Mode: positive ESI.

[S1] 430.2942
- small: 163.1478 [C12H19+], 196.0962 [C10H14NO3+ (piece *C(=O)c1c(O)c(C(C)CC)n(C)c1O)], 196.1329 [C11H18NO2+], 213.1632 [C16H21+], 215.1103, 316.2262 [C20H30NO2+ (loss of C6H10O2)], 384.2889 [C25H38NO2+ (loss of CH2O2)], 388.2835 [C24H38NO3+ (loss of C2H2O)]
- medium: 161.1321 [C12H17+], 170.1172 [C9H16NO2+ (piece *c1c(O)c(C(C)CC)n(C)c1O)], 182.1172 [C10H16NO2+], 340.2263 [C22H30NO2+ (loss of C4H10O2)], 358.2366 [C22H32NO3+ (piece *C1C=CC2CC(C)CC(C)C2C1C(=O)c1c(O)c(C(C)CC)n(C)c1O)], 394.2730 [C26H36NO2+ (loss of 2 H2O)], 413.2869, 430.2932 [precursor]
- large: 214.1069 [C10H16NO4+], 412.2834 [C26H38NO3+ (loss of H2O)]
-> C26H39NO4, [M+H]+, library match (level 2). SMILES CCC(C)c1c(O)c(C(=O)C2C3C(C)CC(C)CC3C=CC2C2(C)OC2C)c(O)n1C. Eluted at 8.3 min.

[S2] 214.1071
- small: 81.0698, 85.0647 [C5H9O+ (loss of C5H7NO3)], 86.0962 [C5H12N+ (loss of C5H4O4)], 88.0755, 129.0907, 140.0339, 154.0861, 155.0701 [C8H11O3+ (loss of C2H5NO)], 173.1001, 196.0964 [C10H14NO3+ (loss of H2O)]
- medium: 57.0701 [C4H9+ (loss of C6H7NO4)]
- large: 172.0965 [C8H14NO3+ (loss of C2H2O)], 214.1071 [precursor]
-> Composition C10H16NO4+; not identified further. Estimated probability 1.00. Eluted at 8.3 min.

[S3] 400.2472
- small: 79.0541 [C6H7+], 93.0697 [C7H9+], 95.0854 [C7H11+], 121.1010, 152.0339 [C7H6NO3+]
- medium: 81.0697 [C6H9+], 84.0442 [C4H6NO+], 105.0697 [C8H9+], 107.0853 [C8H11+], 145.1009 [C11H13+], 159.1165 [C12H15+], 178.0859 [C10H12NO2+], 188.0550, 196.0965 [C10H14NO3+], 202.1669, 382.2366 [C24H32NO3+ (loss of H2O)]
- large: 201.1634 [C15H21+ (loss of C9H13NO4)], 400.2470 [precursor]
-> Tentative: Altersetin (C24H33NO4, [M+H]+), C1=CC2CC(C)CCC2C(C)(C(O)=C2C(=O)C(C(C)O)N=C2O)C1C=CC=CC, or a close isomer. The isomer CC=CC=CC1C=CC2CC(C)CCC2C1(C)C(=O)c1c(O)[nH]c(C(C)O)c1O fits about as well. Eluted at 8.2 min.

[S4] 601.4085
- medium: 67.0543 [C5H7+], 69.0698 [C5H9+], 79.0541 [C6H7+], 81.0698 [C6H9+], 83.0853 [C6H11+], 93.0697 [C7H9+], 95.0854 [C7H11+], 107.0854 [C8H11+], 109.0646 [C7H9O+], 109.1011 [C8H13+], 121.1010, 165.1271 [C11H17O+], 275.2001 [C18H27O2+], 291.1948 [C18H27O3+], 413.3036 [C27H41O3+ (loss of C9H16O4)], 601.4077 [precursor]
- large: 137.0595 [C8H9O2+], 293.2105 [C18H29O3+]
-> Best ion formula, uncertain: C36H57O7+. Estimated probability 0.56. Eluted at 8.3 min.

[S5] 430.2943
- small: 69.0698 [C5H9+], 163.1477 [C12H19+], 196.0963 [C10H14NO3+ (piece *C(=O)c1c(O)c(C(C)CC)n(C)c1O)], 196.1330 [C11H18NO2+], 215.1104, 225.1634 [C17H21+], 316.2260 [C20H30NO2+ (loss of C6H10O2)], 388.2839 [C24H38NO3+ (loss of C2H2O)]
- medium: 161.1323 [C12H17+], 170.1172 [C9H16NO2+ (piece *c1c(O)c(C(C)CC)n(C)c1O)], 182.1172 [C10H16NO2+], 340.2263 [C22H30NO2+ (loss of C4H10O2)], 358.2369 [C22H32NO3+ (piece *C1C=CC2CC(C)CC(C)C2C1C(=O)c1c(O)c(C(C)CC)n(C)c1O)], 394.2732 [C26H36NO2+ (loss of 2 H2O)], 413.2866, 430.2944 [precursor]
- large: 214.1070 [C10H16NO4+], 412.2834 [C26H38NO3+ (loss of H2O)]
-> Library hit: CCC(C)c1c(O)c(C(=O)C2C3C(C)CC(C)CC3C=CC2C2(C)OC2C)c(O)n1C; C26H39NO4; [M+H]+. Eluted at 8.1 min.

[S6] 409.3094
- small: 71.0855 [C5H11+], 81.0698 [C6H9+], 95.0854 [C7H11+], 107.0853 [C8H11+], 123.1166 [C9H15+], 173.0957 [C12H13O+], 267.1739 [C19H23O+ (loss of C9H18O)], 285.1844 [C19H25O2+ (loss of C9H16)], 391.2991 [C28H39O+ (loss of H2O)]
- medium: 57.0701 [C4H9+], 83.0854 [C6H11+], 89.0595, 211.1477 [C16H19+ (loss of C12H22O2)], 269.1893 [C19H25O+ (loss of C9H16O)]
- large: 69.0699 [C5H9+], 71.0491 [C4H7O+], 189.0907 [C12H13O2+], 409.3100 [precursor]
-> Composition C28H41O2+; not identified further. May be an in-source fragment. Estimated probability 0.99. Eluted at 8.1 min.

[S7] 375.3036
- small: 57.0701 [C4H9+], 81.0697 [C6H9+], 83.0853 [C6H11+], 95.0853 [C7H11+], 102.0911, 123.1165 [C9H15+], 157.1008 [C12H13+], 195.1165 [C15H15+ (loss of C13H24)], 197.1322 [C15H17+ (loss of C13H22)], 209.1319 [C16H17+ (loss of C12H22)], 211.1474 [C16H19+ (loss of C12H20)], 223.1477 [C17H19+ (loss of C11H20)], 235.1474 [C18H19+ (loss of C10H20)]
- medium: 69.0698 [C5H9+], 249.1632 [C19H21+ (loss of C9H18)], 250.1704 [C19H22+•], 251.1784 [C19H23+ (loss of C9H16)]
- large: 375.3035 [precursor]
-> Composition C28H39+; not identified further. Estimated probability 1.00. Eluted at 8.1 min.

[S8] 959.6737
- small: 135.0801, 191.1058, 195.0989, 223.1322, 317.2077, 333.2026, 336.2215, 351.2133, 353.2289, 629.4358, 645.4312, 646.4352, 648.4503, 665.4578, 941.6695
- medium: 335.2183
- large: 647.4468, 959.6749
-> Unknown. Eluted at 8.1 min.

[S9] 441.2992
- medium: 81.0697 [C6H9+], 83.0854 [C6H11+], 95.0854 [C7H11+], 107.0854 [C8H11+], 109.1010 [C8H13+], 113.0595 [C6H9O2+], 123.1166 [C9H15+], 161.1321 [C12H17+], 173.0957 [C12H13O+], 175.0751 [C11H11O2+], 201.1635 [C15H21+], 215.1063 [C14H15O2+], 231.2104 [C17H27+], 301.2154 [C20H29O2+ (loss of C8H12O2)], 353.2830 [C25H37O+ (loss of C3H4O3)]
- large: 69.0699 [C5H9+], 71.0491 [C4H7O+], 85.0646 [C5H9O+]
-> Composition C28H41O4+; not identified further. Estimated probability 0.93. Eluted at 8.3 min.

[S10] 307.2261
- medium: 67.0542 [C5H7+], 69.0698 [C5H9+], 79.0541 [C6H7+], 81.0334 [C5H5O+], 81.0697 [C6H9+], 83.0854 [C6H11+], 93.0698 [C7H9+], 95.0490 [C6H7O+], 95.0853 [C7H11+], 98.0599, 107.0853 [C8H11+], 109.1010 [C8H13+ (loss of C11H18O3)], 275.2000 [C18H27O2+ (loss of CH4O)], 289.1790
- large: 109.0646 [C7H9O+ (loss of C12H22O2)], 137.0595 [C8H9O2+ (loss of C11H22O)], 165.1270 [C11H17O+ (loss of C8H14O2)], 307.2260 [precursor]
-> Composition C19H31O3+; not identified further. Estimated probability 1.00. Eluted at 8.3 min.

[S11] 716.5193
- small: 57.0707 [C4H9+], 67.0550 [C5H7+], 69.0706 [C5H9+], 71.0862 [C5H11+], 83.0854 [C6H11+], 109.1011 [C8H13+], 424.2453 [C19H39NO7P+], 442.2552 [C19H41NO8P+], 576.5059
- medium: 81.0698 [C6H9+], 95.0854 [C7H11+], 282.2786 [C18H36NO+], 307.2817, 313.2729 [C19H37O3+], 335.2186, 404.2192 [C19H35NO6P+], 575.5017 [C37H67O4+ (loss of C2H8NO4P)]
- large: 306.2785 [C20H36NO+]
-> phosphatidylethanolamine; PE 34:2; C39H74NO8P; [M+H]+. Eluted at 8.2 min.

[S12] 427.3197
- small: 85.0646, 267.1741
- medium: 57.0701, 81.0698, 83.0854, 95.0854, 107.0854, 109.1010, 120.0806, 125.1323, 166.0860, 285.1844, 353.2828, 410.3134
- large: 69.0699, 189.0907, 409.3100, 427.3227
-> No annotation. Eluted at 8.2 min.

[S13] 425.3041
- medium: 57.0701 [C4H9+], 81.0697 [C6H9+], 83.0853 [C6H11+], 95.0853 [C7H11+], 107.0853 [C8H11+], 109.1010 [C8H13+], 121.1009, 123.1165 [C9H15+], 125.1322 [C9H17+], 189.0906 [C12H13O2+], 231.1374 [C15H19O2+ (loss of C13H22O)], 283.1687 [C19H23O2+ (loss of C9H18O)], 301.1783 [C19H25O3+ (loss of C9H16)], 379.2991 [C27H39O+ (loss of CH2O2)], 408.2963
- large: 69.0698 [C5H9+], 407.2938 [C28H39O2+ (loss of H2O)], 425.3039 [precursor]
-> Composition C28H41O3+; not identified further. Estimated probability 1.00. Eluted at 8.3 min.

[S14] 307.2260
- small: 55.0545 [C4H7+], 147.1164 [C11H15+ (loss of C8H16O3)]
- medium: 67.0542 [C5H7+], 69.0698 [C5H9+], 79.0541 [C6H7+], 81.0333 [C5H5O+], 81.0697 [C6H9+], 83.0853 [C6H11+], 93.0697 [C7H9+], 95.0490 [C6H7O+], 95.0853 [C7H11+], 107.0854 [C8H11+], 275.2000 [C18H27O2+ (loss of CH4O)], 289.1788
- large: 109.0646 [C7H9O+ (loss of C12H22O2)], 137.0595 [C8H9O2+ (loss of C11H22O)], 165.1271 [C11H17O+ (loss of C8H14O2)], 307.2260 [precursor]
-> Composition C19H31O3+; not identified further. Estimated probability 1.00. Eluted at 8.1 min.

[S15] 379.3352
- small: 107.0852 [C8H11+], 109.1010 [C8H13+], 123.1166 [C9H15+], 133.1010, 147.1165 [C11H15+], 199.1477 [C15H19+ (loss of C13H24)]
- medium: 57.0700 [C4H9+], 81.0697 [C6H9+], 83.0853 [C6H11+], 91.0540 [C7H7+], 95.0853 [C7H11+], 125.1322 [C9H17+], 132.0805, 145.1008 [C11H13+], 159.1164 [C12H15+], 253.1944 [C19H25+ (loss of C9H18)], 379.3362 [precursor]
- large: 69.0698 [C5H9+]
-> Composition C28H43+; not identified further. Class: Steroids and steroid derivatives. Estimated probability 1.00. Eluted at 8.3 min.
Structure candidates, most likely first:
  Ergosterol, CC(C)C(C)C=CC(C)C1CCC2C3=CC=C4CC(O)CCC4(C)C3CCC21C as [M+H-H2O]+: 0.26
  CC(C)C(C)C=CC(C)C1CCC2C3C(O)C=C4CC(O)CCC4(C)C3CCC12C as [M+H-2H2O]+: 0.08
  CC1=C(C=CC2=CCCC3(C)C2CCC3C(C)C=CC(C)C(C)C)CC(O)CC1 as [M+H-H2O]+: 0.04
  ergosta-7,22-diene-3beta,6beta-diol, CC(C)C(C)C=CC(C)C1CCC2C3=CC(O)C4CC(O)CCC4(C)C3CCC21C as [M+H-2H2O]+: 0.03
  not listed: 0.59

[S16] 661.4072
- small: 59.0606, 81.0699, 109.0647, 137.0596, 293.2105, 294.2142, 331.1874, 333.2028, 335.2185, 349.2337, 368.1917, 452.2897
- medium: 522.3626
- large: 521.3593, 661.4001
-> Unknown. Eluted at 8.2 min.

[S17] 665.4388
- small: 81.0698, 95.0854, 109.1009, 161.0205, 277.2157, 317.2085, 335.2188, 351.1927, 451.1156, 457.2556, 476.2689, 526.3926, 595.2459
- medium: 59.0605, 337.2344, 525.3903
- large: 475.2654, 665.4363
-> Unknown. Eluted at 8.1 min.

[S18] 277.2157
- medium: 67.0542 [C5H7+], 69.0699 [C5H9+], 79.0541 [C6H7+ (loss of C12H22O2)], 81.0334 [C5H5O+ (loss of C13H24O)], 81.0698 [C6H9+ (loss of C12H20O2)], 95.0490 [C6H7O+ (loss of C12H22O)], 95.0854 [C7H11+ (loss of C11H18O2)], 107.0854 [C8H11+ (loss of C10H18O2)], 109.1010 [C8H13+ (loss of C10H16O2)], 121.1010, 133.1010, 135.1166 [C10H15+ (loss of C8H14O2)], 147.1166 [C11H15+ (loss of C7H14O2)], 149.1322 [C11H17+ (loss of C7H12O2)], 151.1115 [C10H15O+ (loss of C8H14O)], 161.1322 [C12H17+ (loss of C6H12O2)]
- large: 93.0698 [C7H9+ (loss of C11H20O2)], 277.2157 [precursor]
-> Composition C18H29O2+; not identified further. Estimated probability 1.00. Eluted at 8.2 min.

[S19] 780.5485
- small: 57.0701 [C4H9+], 67.0542 [C5H7+], 69.0698 [C5H9+], 71.0855 [C5H11+], 83.0854 [C6H11+], 95.0854 [C7H11+], 109.1010 [C8H13+], 124.9995, 575.5023 [C37H67O4+], 598.4880, 722.4780
- medium: 81.0698 [C6H9+], 597.4843, 721.4753 [C39H71NaO8P+ (loss of C3H9N)], 780.5515 [precursor]
- large: 86.0963 [C5H12N+], 146.9815 [C2H5NaO4P+], 184.0730
-> Composition C42H80NNaO8P+; not identified further. Class: Glycerophospholipids. Estimated probability 0.99. Eluted at 8.2 min.

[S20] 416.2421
- medium: 81.0698 [C6H9+], 83.0855 [C6H11+], 134.0962 [C9H12N+], 156.1018 [C8H14NO2+], 161.1322 [C12H17+], 168.1015 [C9H14NO2+]
- large: 58.0653 [C3H8N+], 69.0699 [C5H9+], 102.0549 [C4H8NO2+], 119.0854 [C9H11+], 120.0809 [C8H10N+], 123.0803 [C8H11O+], 166.0860 [C9H12NO2+], 172.0602 [C7H10NO4+], 188.0552 [C7H10NO5+], 195.0650 [C10H11O4+], 200.0916 [C9H14NO4+], 398.2702
-> Ion C24H34NO5+, likely [M+H]+ of C24H33NO5; structure open. Estimated probability 0.90. Eluted at 8.1 min.

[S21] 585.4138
- medium: 67.0543 [C5H7+], 69.0699 [C5H9+], 79.0541 [C6H7+], 81.0698 [C6H9+], 83.0854 [C6H11+], 93.0698 [C7H9+], 95.0854 [C7H11+], 105.0698 [C8H9+], 107.0853 [C8H11+], 109.0646 [C7H9O+], 119.0854 [C9H11+], 165.1271 [C11H17O+], 275.2000 [C18H27O2+], 291.1948 [C18H27O3+], 294.2138, 585.4124 [precursor]
- large: 137.0596 [C8H9O2+], 293.2106 [C18H29O3+]
-> Composition C36H57O6+; not identified further. Estimated probability 0.96. Eluted at 8.2 min.

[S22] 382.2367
- small: 91.0540 [C7H7+], 95.0853 [C7H11+], 107.0853 [C8H11+], 145.1009 [C11H13+], 296.1638 [C19H22NO2+ (loss of C5H10O)], 302.1740 [C18H24NO3+ (loss of C6H8)], 338.2107 [C22H28NO2+ (loss of C2H4O)], 364.2263 [C24H30NO2+ (loss of H2O)]
- medium: 72.0807 [C4H10N+], 81.0697 [C6H9+], 118.0860 [C5H12NO2+], 138.0546 [C7H8NO2+], 177.1634 [C13H21+], 201.1634 [C15H21+ (loss of C9H11NO3)], 239.1790 [C18H23+ (loss of C6H9NO3)], 314.1743 [C19H24NO3+ (loss of C5H8)]
- large: 178.0859 [C10H12NO2+], 382.2366 [precursor]
-> Composition C24H32NO3+; not identified further. Estimated probability 0.94. Eluted at 8.3 min.

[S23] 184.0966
- small: 93.0698 [C7H9+ (loss of C2H5NO3)], 114.9561, 116.9717, 117.9795, 123.1166, 132.9666, 141.9832, 142.0495 [C6H8NO3+ (loss of C3H6)], 142.0861 [C7H12NO2+ (loss of C2H2O)], 157.0858 [C8H13O3+ (loss of HCN)], 166.0856 [C9H12NO2+ (loss of H2O)], 167.1063
- medium: 81.0698 [C6H9+ (loss of C3H5NO3)], 121.1010, 125.0595 [C7H9O2+ (loss of C2H5NO)], 139.0752 [C8H11O2+ (loss of CH3NO)], 167.0700 [C9H11O3+ (loss of NH3)]
- large: 184.0964 [precursor]
-> Composition C9H14NO3+; not identified further. Estimated probability 1.00. Eluted at 8.2 min.
Structure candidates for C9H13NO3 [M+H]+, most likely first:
  3-Aipta, CC(=O)C1=C(O)C(C(C)C)NC1=O: 0.18
  not listed: 0.82

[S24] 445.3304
- small: 81.0698 [C6H9+], 95.0854 [C7H11+], 107.0854 [C8H11+], 109.1010 [C8H13+], 133.1010, 267.1740, 283.1689, 353.2833 [C25H37O+ (loss of C3H8O3)], 410.3136, 427.3231
- medium: 57.0701 [C4H9+], 83.0854 [C6H11+], 125.1322 [C9H17+], 189.0907 [C12H13O2+], 285.1844 [C19H25O2+ (loss of C9H20O2)], 409.3102 [C28H41O2+ (loss of 2 H2O)], 445.3349 [precursor]
- large: 69.0699 [C5H9+]
-> Composition C28H45O4+; not identified further. Estimated probability 1.00. Eluted at 8.1 min.

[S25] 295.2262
- medium: 67.0542 [C5H7+], 69.0698 [C5H9+], 71.0855 [C5H11+], 79.0541 [C6H7+], 81.0697 [C6H9+], 93.0697 [C7H9+], 95.0490 [C6H7O+], 95.0854 [C7H11+], 99.0803 [C6H11O+ (loss of C12H20O2)], 107.0853 [C8H11+ (loss of C10H20O3)], 109.1010 [C8H13+ (loss of C10H18O3)], 121.1010, 133.1009, 135.1166 [C10H15+ (loss of C8H16O3)], 161.1322 [C12H17+ (loss of C6H14O3)]
- large: 151.1115 [C10H15O+ (loss of C8H16O2)], 179.1427 [C12H19O+ (loss of C6H12O2)], 277.2156 [C18H29O2+ (loss of H2O)]
-> Composition C18H31O3+; not identified further. Estimated probability 1.00. Eluted at 8.2 min.

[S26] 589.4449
- medium: 67.0542 [C5H7+], 69.0698 [C5H9+], 81.0697 [C6H9+], 93.0697 [C7H9+], 95.0853 [C7H11+], 99.0802 [C6H11O+], 107.0853 [C8H11+], 109.1010 [C8H13+], 121.1009, 133.1009, 135.1165 [C10H15+], 147.1165 [C11H15+], 151.1114 [C10H15O+], 161.1321 [C12H17+], 179.1427 [C12H19O+], 278.2189, 295.2260 [C18H31O3+]
- large: 277.2155 [C18H29O2+]
-> Composition C36H61O6+; not identified further. Estimated probability 0.97. Eluted at 8.2 min.

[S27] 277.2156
- medium: 67.0542 [C5H7+], 69.0698 [C5H9+], 79.0541 [C6H7+ (loss of C12H22O2)], 81.0697 [C6H9+ (loss of C12H20O2)], 95.0853 [C7H11+ (loss of C11H18O2)], 105.0697 [C8H9+ (loss of C10H20O2)], 107.0853 [C8H11+ (loss of C10H18O2)], 109.1010 [C8H13+ (loss of C10H16O2)], 119.0853 [C9H11+ (loss of C9H18O2)], 121.1009, 133.1009, 135.1166 [C10H15+ (loss of C8H14O2)], 147.1165 [C11H15+ (loss of C7H14O2)], 149.1322 [C11H17+ (loss of C7H12O2)], 151.1115 [C10H15O+ (loss of C8H14O)], 161.1322 [C12H17+ (loss of C6H12O2)]
- large: 93.0697 [C7H9+ (loss of C11H20O2)], 277.2156 [precursor]
-> Composition C18H29O2+; not identified further. Estimated probability 1.00. Eluted at 8.1 min.

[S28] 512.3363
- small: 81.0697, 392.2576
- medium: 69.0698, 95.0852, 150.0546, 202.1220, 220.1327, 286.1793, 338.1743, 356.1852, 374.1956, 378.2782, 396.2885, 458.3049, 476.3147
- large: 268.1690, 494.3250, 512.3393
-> Unassigned. Eluted at 8.3 min.

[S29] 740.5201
- small: 55.0545 [C4H7+], 69.0698 [C5H9+], 79.0541 [C6H7+], 83.0854 [C6H11+], 93.0697 [C7H9+], 107.0853 [C8H11+], 109.1010 [C8H13+], 121.1009, 123.1166 [C9H15+], 338.2766, 600.5051
- medium: 67.0542 [C5H7+], 81.0698 [C6H9+], 95.0853 [C7H11+], 307.2818, 337.2728 [C21H37O3+], 599.5020 [C39H67O4+ (loss of C2H8NO4P)]
- large: 306.2784 [C20H36NO+]
-> [M+H]+ of PE 36:4, C41H74NO8P (rule-based lipid annotation). Eluted at 8.2 min.

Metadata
Organism: Alternaria
Instrument: Q Exactive
Preparation in this study: 3 weeks solid Cheerios culture, ethyl acetate extraction, resuspended in 9:1 methanol-water with sulfadimethoxine; Vanquish C18 (Kinetex) reverse phase, Q Exactive Plus, positive ESI.
Run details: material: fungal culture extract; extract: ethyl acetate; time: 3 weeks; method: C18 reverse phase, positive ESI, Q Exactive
Dataset: Chemical and Genetic Fungal Diversity
